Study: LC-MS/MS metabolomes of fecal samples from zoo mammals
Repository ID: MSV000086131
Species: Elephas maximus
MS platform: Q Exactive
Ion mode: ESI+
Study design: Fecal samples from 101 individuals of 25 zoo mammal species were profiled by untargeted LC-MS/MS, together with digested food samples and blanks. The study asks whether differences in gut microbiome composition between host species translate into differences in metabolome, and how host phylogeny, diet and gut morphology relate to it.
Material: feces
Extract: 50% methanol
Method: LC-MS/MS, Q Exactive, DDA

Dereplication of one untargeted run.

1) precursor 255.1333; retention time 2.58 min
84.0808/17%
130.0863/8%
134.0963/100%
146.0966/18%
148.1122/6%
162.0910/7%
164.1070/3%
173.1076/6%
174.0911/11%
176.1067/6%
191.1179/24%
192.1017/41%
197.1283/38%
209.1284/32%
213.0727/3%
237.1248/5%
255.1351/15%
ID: Likely formula C12H18N2O4 ([M+H]+, ion C12H19N2O4+). Estimated probability 0.99.
Structure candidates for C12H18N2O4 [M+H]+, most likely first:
- pyrraline, NC(CCCCn1c(C=O)ccc1CO)C(=O)O: 0.09
- NC(CCCCn1cccc1C(=O)CO)C(=O)O (in silico): 0.05
- not listed: 0.86
Peaks:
- 255.1351 C12H19N2O4+ (precursor)
- 209.1284 C11H17N2O2+ (CH2O2 lost)
- 197.1283 C10H17N2O2+ (C2H2O2 lost)
- 192.1017 C11H14NO2+ (CH5NO2 lost)
- 191.1179 C11H15N2O+ (CH2O2 + H2O lost)
- 176.1067 C11H14NO+ (CH5NO3 lost)
- 174.0911 C11H12NO+ (CH7NO3 lost)
- 173.1076 C11H13N2+ (CH6O4 lost)
- 162.0910 C10H12NO+ (C2H7NO3 lost)
- 148.1122 C10H14N+
- 146.0966 C10H12N+
- 134.0963 C9H12N+
- 130.0863 C6H12NO2+
- 84.0808 C5H10N+

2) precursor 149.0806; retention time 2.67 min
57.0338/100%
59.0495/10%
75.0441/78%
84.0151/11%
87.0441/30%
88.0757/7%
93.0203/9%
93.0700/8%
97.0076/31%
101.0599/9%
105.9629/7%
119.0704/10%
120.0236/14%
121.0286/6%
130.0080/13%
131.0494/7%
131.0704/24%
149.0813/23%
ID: The ion is C6H13O4+. Estimated probability 0.99.
Peaks:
- 149.0813 C6H13O4+ (precursor)
- 131.0704 C6H11O3+ (H2O lost)
- 119.0704 C5H11O3+ (CH2O lost)
- 101.0599 C5H9O2+ (CH4O2 lost)
- 87.0441 C4H7O2+ (C2H6O2 lost)
- 75.0441 C3H7O2+ (C3H6O2 lost)
- 59.0495 C3H7O+ (C3H6O3 lost)
- 57.0338 C3H5O+ (C3H8O3 lost)

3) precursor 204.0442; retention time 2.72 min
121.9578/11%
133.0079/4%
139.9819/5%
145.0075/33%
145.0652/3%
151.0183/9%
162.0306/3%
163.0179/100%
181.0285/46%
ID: Not annotated.

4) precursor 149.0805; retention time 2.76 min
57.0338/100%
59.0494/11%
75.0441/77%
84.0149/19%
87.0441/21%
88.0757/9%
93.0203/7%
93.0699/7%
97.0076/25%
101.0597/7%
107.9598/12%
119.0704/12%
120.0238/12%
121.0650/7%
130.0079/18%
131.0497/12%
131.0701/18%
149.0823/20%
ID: The ion is C6H13O4+. Estimated probability 0.99.
Peaks:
- 149.0823 C6H13O4+ (precursor)
- 131.0701 C6H11O3+ (H2O lost)
- 119.0704 C5H11O3+ (CH2O lost)
- 101.0597 C5H9O2+ (CH4O2 lost)
- 87.0441 C4H7O2+ (C2H6O2 lost)
- 75.0441 C3H7O2+ (C3H6O2 lost)
- 59.0494 C3H7O+ (C3H6O3 lost)
- 57.0338 C3H5O+ (C3H8O3 lost)

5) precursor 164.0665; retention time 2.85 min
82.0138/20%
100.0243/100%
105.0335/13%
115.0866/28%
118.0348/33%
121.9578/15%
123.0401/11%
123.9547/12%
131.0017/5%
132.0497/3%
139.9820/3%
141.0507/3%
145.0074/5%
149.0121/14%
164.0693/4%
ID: No annotation.

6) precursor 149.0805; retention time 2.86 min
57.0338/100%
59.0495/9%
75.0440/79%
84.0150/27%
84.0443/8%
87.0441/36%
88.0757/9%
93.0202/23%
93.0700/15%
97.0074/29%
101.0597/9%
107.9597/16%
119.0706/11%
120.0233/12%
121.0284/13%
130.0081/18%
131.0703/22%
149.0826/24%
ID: The ion is C6H13O4+. Estimated probability 0.99.
Peaks:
- 131.0703 C6H11O3+ (H2O lost)
- 119.0706 C5H11O3+ (CH2O lost)
- 101.0597 C5H9O2+ (CH4O2 lost)
- 87.0441 C4H7O2+ (C2H6O2 lost)
- 75.0440 C3H7O2+ (C3H6O2 lost)
- 59.0495 C3H7O+ (C3H6O3 lost)
- 57.0338 C3H5O+ (C3H8O3 lost)

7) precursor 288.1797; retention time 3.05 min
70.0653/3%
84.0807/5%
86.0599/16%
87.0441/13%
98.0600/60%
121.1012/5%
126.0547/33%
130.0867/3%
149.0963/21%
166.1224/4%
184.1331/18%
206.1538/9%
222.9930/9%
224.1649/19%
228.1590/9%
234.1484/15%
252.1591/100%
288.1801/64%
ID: Likely formula C14H25NO5 ([M+H]+, ion C14H26NO5+). Estimated probability 0.86.
Peaks:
- 288.1801 C14H26NO5+ (precursor)
- 252.1591 C14H22NO3+ (2 H2O lost)
- 234.1484 C14H20NO2+ (3 H2O lost)
- 228.1590 C12H22NO3+ (C2H4O2 lost)
- 224.1649 C13H22NO2+ (CH2O2 + H2O lost)
- 206.1538 C13H20NO+ (CH6O4 lost)
- 184.1331 C10H18NO2+
- 149.0963 C10H13O+
- 126.0547 C6H8NO2+
- 121.1012 C9H13+
- 98.0600 C5H8NO+
- 87.0441 C4H7O2+
- 86.0599 C4H8NO+
- 84.0807 C5H10N+

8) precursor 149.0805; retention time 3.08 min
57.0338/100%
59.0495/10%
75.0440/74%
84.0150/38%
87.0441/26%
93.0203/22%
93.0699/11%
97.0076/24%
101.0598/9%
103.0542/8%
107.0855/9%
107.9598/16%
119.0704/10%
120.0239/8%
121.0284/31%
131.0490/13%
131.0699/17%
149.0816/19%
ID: The ion is C6H13O4+. Estimated probability 0.99.
Peaks:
- 149.0816 C6H13O4+ (precursor)
- 131.0699 C6H11O3+ (H2O lost)
- 119.0704 C5H11O3+ (CH2O lost)
- 101.0598 C5H9O2+ (CH4O2 lost)
- 87.0441 C4H7O2+ (C2H6O2 lost)
- 75.0440 C3H7O2+ (C3H6O2 lost)
- 59.0495 C3H7O+ (C3H6O3 lost)
- 57.0338 C3H5O+ (C3H8O3 lost)

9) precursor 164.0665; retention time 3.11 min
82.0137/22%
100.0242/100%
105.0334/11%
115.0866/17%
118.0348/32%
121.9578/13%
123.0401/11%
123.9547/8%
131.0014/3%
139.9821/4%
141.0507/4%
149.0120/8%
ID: No confident match or formula.

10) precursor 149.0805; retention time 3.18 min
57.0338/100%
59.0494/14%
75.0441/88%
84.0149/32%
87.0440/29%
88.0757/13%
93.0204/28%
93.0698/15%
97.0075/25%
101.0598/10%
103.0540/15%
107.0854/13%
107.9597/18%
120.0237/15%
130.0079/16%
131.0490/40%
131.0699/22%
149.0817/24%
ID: The ion is C6H13O4+. Estimated probability 0.99.
Peaks:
- 149.0817 C6H13O4+ (precursor)
- 131.0699 C6H11O3+ (H2O lost)
- 101.0598 C5H9O2+ (CH4O2 lost)
- 87.0440 C4H7O2+ (C2H6O2 lost)
- 75.0441 C3H7O2+ (C3H6O2 lost)
- 59.0494 C3H7O+ (C3H6O3 lost)
- 57.0338 C3H5O+ (C3H8O3 lost)

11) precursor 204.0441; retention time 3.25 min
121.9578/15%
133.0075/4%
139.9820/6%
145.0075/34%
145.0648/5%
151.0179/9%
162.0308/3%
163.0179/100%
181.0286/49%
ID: Unknown.

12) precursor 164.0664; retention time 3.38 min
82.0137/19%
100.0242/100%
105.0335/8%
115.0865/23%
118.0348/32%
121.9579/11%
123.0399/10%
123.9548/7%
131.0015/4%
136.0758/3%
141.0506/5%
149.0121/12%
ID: Unknown.

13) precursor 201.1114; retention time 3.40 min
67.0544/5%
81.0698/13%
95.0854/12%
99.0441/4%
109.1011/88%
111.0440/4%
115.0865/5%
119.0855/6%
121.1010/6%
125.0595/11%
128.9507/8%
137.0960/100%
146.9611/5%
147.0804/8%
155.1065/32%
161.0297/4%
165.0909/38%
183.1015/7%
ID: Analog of Azelaic acid (O=C(O)CCCCCCCC(=O)O); mass difference +12.0000, +C. That gives C10H16O4 ([M+H]+). The formula is firmer than the structure.
Peaks:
- 183.1015 C10H15O3+ (H2O lost)
- 165.0909 C10H13O2+ (2 H2O lost)
- 155.1065 C9H15O2+ (CH2O2 lost)
- 147.0804 C10H11O+ (3 H2O lost)
- 137.0960 C9H13O+ (CH2O2 + H2O lost)
- 121.1010 C9H13+ (CH4O4 lost)
- 119.0855 C9H11+ (CH6O4 lost)
- 109.1011 C8H13+ (C2H4O4 lost)
- 99.0441 C5H7O2+
- 95.0854 C7H11+
- 81.0698 C6H9+
- 67.0544 C5H7+

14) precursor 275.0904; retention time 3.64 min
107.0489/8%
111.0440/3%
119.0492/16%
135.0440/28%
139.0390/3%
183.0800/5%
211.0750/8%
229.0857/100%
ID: Likely formula C15H14O5 ([M+H]+, ion C15H15O5+). Class: Stilbenes. Estimated probability 0.97.
Peaks:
- 229.0857 C14H13O3+ (CH2O2 lost)
- 211.0750 C14H11O2+ (CH2O2 + H2O lost)
- 183.0800 C13H11O+ (C2H4O4 lost)
- 135.0440 C8H7O2+
- 119.0492 C8H7O+
- 107.0489 C7H7O+

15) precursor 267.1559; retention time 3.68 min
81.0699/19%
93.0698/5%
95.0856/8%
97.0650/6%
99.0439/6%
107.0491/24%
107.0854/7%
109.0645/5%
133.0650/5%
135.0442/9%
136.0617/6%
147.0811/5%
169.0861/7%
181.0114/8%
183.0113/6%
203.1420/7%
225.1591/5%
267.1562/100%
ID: Likely formula C13H24O4 ([M+Na]+, ion C13H24NaO4+). Another ion of the same compound would help confirm this. Estimated probability 0.92.
Peaks:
- 267.1562 C13H24NaO4+ (precursor)
- 169.0861 C9H13O3+ (C4H11NaO lost)
- 147.0811 C10H11O+
- 133.0650 C9H9O+
- 109.0645 C7H9O+
- 107.0854 C8H11+
- 107.0491 C7H7O+
- 99.0439 C5H7O2+
- 97.0650 C6H9O+
- 95.0856 C7H11+
- 93.0698 C7H9+
- 81.0699 C6H9+

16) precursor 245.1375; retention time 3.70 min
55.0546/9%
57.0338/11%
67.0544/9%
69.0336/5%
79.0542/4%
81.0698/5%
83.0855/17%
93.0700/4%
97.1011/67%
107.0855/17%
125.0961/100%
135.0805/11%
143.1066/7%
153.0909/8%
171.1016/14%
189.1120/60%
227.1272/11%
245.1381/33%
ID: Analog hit: Diethyl 2-methyl-3-oxosuccinate | CCOC(=O)C(=O)C(C)C(=O)OCC | [M+H]+ | delta +42.0470 | +C3H6. Ion C12H21O5+, neutral C12H20O5. Treat the relationship as a lead only.
Peaks:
- 245.1381 C12H21O5+ (precursor)
- 189.1120 C9H17O4+ (C3H4O lost)
- 171.1016 C9H15O3+ (C3H6O2 lost)
- 153.0909 C9H13O2+ (C3H8O3 lost)
- 135.0805 C9H11O+
- 125.0961 C8H13O+
- 107.0855 C8H11+
- 97.1011 C7H13+
- 93.0700 C7H9+
- 83.0855 C6H11+
- 81.0698 C6H9+
- 79.0542 C6H7+
- 69.0336 C4H5O+
- 67.0544 C5H7+
- 57.0338 C3H5O+
- 55.0546 C4H7+

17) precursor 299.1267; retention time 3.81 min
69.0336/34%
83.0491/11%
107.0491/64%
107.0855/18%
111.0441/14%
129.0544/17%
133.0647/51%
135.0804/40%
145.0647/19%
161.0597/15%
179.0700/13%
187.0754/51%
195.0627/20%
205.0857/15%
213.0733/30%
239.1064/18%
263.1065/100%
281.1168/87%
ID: [M+H]+ of C18H18O4. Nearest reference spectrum Enterolactone, O=C1OCC(Cc2cccc(O)c2)C1Cc1cccc(O)c1; the fit is partial, so an isomer is as likely. (Lignans, neolignans and related compounds / Furanoid lignans).
Peaks:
- 281.1168 C18H17O3+ (H2O lost)
- 263.1065 C18H15O2+ (2 H2O lost)
- 239.1064 C16H15O2+ (C2H4O2 lost)
- 205.0857 C12H13O3+ (C6H6O lost)
- 187.0754 C12H11O2+
- 179.0700 C10H11O3+
- 161.0597 C10H9O2+
- 145.0647 C10H9O+
- 133.0647 C9H9O+
- 107.0491 C7H7O+

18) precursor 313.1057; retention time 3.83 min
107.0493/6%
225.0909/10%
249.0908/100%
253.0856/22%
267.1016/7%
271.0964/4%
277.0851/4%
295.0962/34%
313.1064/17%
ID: The ion is C18H17O5+. Estimated probability 1.00.
Peaks:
- 313.1064 C18H17O5+ (precursor)
- 295.0962 C18H15O4+ (H2O lost)
- 267.1016 C17H15O3+ (CH2O2 lost)
- 253.0856 C16H13O3+ (C2H4O2 lost)
- 249.0908 C17H13O2+ (CH2O2 + H2O lost)
- 225.0909 C15H13O2+ (C3H4O3 lost)
- 107.0493 C7H7O+

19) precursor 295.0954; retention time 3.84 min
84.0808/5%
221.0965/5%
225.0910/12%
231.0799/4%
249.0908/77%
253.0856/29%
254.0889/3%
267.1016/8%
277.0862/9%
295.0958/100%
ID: The ion is C18H15O4+. Estimated probability 1.00.
Peaks:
- 295.0958 C18H15O4+ (precursor)
- 277.0862 C18H13O3+ (H2O lost)
- 267.1016 C17H15O3+ (CO lost)
- 253.0856 C16H13O3+ (C2H2O lost)
- 249.0908 C17H13O2+ (CH2O2 lost)
- 231.0799 C17H11O+ (CH2O2 + H2O lost)
- 225.0910 C15H13O2+ (C3H2O2 lost)
- 221.0965 C16H13O+ (C2H2O3 lost)

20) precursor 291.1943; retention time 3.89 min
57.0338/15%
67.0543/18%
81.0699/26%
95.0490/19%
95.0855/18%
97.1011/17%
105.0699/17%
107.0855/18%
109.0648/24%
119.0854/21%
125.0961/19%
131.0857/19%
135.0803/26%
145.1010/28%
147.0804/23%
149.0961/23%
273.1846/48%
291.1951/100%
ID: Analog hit: FA 18:2;O3 | [M+H-2H2O]+ | delta -2.0157 | -H2. Ion formula C18H27O3+. The scaffold is a hypothesis.
Peaks:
- 291.1951 C18H27O3+ (precursor)
- 273.1846 C18H25O2+ (H2O lost)
- 149.0961 C10H13O+
- 147.0804 C10H11O+
- 145.1010 C11H13+
- 135.0803 C9H11O+
- 131.0857 C10H11+
- 125.0961 C8H13O+
- 119.0854 C9H11+
- 109.0648 C7H9O+
- 107.0855 C8H11+
- 105.0699 C8H9+
- 97.1011 C7H13+
- 95.0855 C7H11+
- 95.0490 C6H7O+
- 81.0699 C6H9+
- 67.0543 C5H7+

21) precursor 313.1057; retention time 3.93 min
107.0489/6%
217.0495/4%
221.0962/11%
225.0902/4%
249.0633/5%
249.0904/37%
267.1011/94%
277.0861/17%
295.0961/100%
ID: The ion is C18H17O5+. Estimated probability 1.00.
Peaks:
- 295.0961 C18H15O4+ (H2O lost)
- 277.0861 C18H13O3+ (2 H2O lost)
- 267.1011 C17H15O3+ (CH2O2 lost)
- 249.0904 C17H13O2+ (CH2O2 + H2O lost)
- 221.0962 C16H13O+ (C2H4O4 lost)
- 217.0495 C12H9O4+ (C6H8O lost)
- 107.0489 C7H7O+

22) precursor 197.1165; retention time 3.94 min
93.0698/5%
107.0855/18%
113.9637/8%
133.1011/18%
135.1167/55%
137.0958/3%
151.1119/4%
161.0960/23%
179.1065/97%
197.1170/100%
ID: Putatively Loliolide (C11H16O3, [M+H]+): C1(O)CC(C)(C)C2=CC(=O)OC2(C)C1. Belongs to Organoheterocyclic compounds / Benzofurans.
Peaks:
- 197.1170 C11H17O3+ (precursor)
- 179.1065 C11H15O2+ (H2O lost)
- 161.0960 C11H13O+ (2 H2O lost)
- 151.1119 C10H15O+ (CH2O2 lost)
- 137.0958 C9H13O+ (C2H4O2 lost)
- 135.1167 C10H15+ (CH2O3 lost)
- 133.1011 C10H13+ (CH2O2 + H2O lost)
- 107.0855 C8H11+ (C3H6O3 lost)
- 93.0698 C7H9+

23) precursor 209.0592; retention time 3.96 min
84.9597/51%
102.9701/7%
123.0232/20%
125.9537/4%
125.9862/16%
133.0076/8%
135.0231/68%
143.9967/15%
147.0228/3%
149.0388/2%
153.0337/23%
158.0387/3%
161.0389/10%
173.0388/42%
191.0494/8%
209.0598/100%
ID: The ion is C14H9O2+. Possibly formed in the source. Estimated probability 0.90.

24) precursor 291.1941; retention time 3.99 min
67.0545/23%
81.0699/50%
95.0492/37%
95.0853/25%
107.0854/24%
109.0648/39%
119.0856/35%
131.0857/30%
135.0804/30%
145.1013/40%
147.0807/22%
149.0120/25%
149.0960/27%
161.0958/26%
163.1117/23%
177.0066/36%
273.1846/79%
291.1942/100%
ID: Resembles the [M+H-2H2O]+ spectrum of FA 18:2;O3 (m/z 293.2111); the precursor differs by -H2. Ion formula C18H27O3+. The link is tentative.
Peaks:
- 291.1942 C18H27O3+ (precursor)
- 273.1846 C18H25O2+ (H2O lost)
- 163.1117 C11H15O+
- 161.0958 C11H13O+
- 149.0960 C10H13O+
- 147.0807 C10H11O+
- 145.1013 C11H13+
- 135.0804 C9H11O+
- 131.0857 C10H11+
- 119.0856 C9H11+
- 109.0648 C7H9O+
- 107.0854 C8H11+
- 95.0853 C7H11+
- 95.0492 C6H7O+
- 81.0699 C6H9+
- 67.0545 C5H7+

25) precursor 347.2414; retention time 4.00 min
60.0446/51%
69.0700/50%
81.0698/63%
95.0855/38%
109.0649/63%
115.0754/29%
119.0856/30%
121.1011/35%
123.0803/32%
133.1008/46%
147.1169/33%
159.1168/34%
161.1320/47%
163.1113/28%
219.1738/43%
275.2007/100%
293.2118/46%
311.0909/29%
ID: Likely formula C18H34O6 ([M+H]+, ion C18H35O6+). Class: Fatty Acyls. Estimated probability 0.94.
Peaks:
- 293.2118 C18H29O3+ (3 H2O lost)
- 275.2007 C18H27O2+ (H8O4 lost)
- 219.1738 C15H23O+
- 163.1113 C11H15O+
- 161.1320 C12H17+
- 159.1168 C12H15+
- 147.1169 C11H15+
- 133.1008 C10H13+
- 123.0803 C8H11O+
- 121.1011 C9H13+
- 119.0856 C9H11+
- 115.0754 C6H11O2+
- 109.0649 C7H9O+
- 95.0855 C7H11+
- 81.0698 C6H9+
- 69.0700 C5H9+

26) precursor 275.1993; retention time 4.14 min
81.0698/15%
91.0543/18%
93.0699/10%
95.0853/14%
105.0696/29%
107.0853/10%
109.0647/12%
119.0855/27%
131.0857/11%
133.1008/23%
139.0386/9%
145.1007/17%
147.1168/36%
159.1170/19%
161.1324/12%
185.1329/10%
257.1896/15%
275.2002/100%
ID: The ion is C18H27O2+. Class: Fatty Acyls. Estimated probability 1.00.
Peaks:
- 275.2002 C18H27O2+ (precursor)
- 257.1896 C18H25O+ (H2O lost)
- 185.1329 C14H17+ (C4H10O2 lost)
- 161.1324 C12H17+
- 159.1170 C12H15+
- 147.1168 C11H15+
- 145.1007 C11H13+
- 133.1008 C10H13+
- 131.0857 C10H11+
- 119.0855 C9H11+
- 109.0647 C7H9O+
- 107.0853 C8H11+
- 105.0696 C8H9+
- 95.0853 C7H11+
- 93.0699 C7H9+
- 91.0543 C7H7+
- 81.0698 C6H9+

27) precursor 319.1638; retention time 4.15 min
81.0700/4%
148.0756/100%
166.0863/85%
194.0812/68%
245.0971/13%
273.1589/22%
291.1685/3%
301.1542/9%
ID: Likely formula C17H22N2O4 ([M+H]+, ion C17H23N2O4+). Estimated probability 0.94.
Peaks:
- 301.1542 C17H21N2O3+ (H2O lost)
- 273.1589 C16H21N2O2+ (CH2O2 lost)
- 194.0812 C10H12NO3+
- 166.0863 C9H12NO2+
- 148.0756 C9H10NO+
- 81.0700 C6H9+

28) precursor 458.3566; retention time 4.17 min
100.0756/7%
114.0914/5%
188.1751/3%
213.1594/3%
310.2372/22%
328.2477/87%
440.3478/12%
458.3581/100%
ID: Ion C24H48N3O5+; neutral C24H47N3O5, RDBE 3; structure open.
Peaks:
- 458.3581 C24H48N3O5+ (precursor)
- 440.3478 C24H46N3O4+ (H2O lost)
- 328.2477 C18H34NO4+
- 310.2372 C18H32NO3+
- 114.0914 C6H12NO+
- 100.0756 C5H10NO+

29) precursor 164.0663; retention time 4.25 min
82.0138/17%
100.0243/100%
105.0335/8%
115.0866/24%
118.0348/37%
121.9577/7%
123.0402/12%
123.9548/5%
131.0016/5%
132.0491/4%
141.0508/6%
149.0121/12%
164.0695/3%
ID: Unknown.
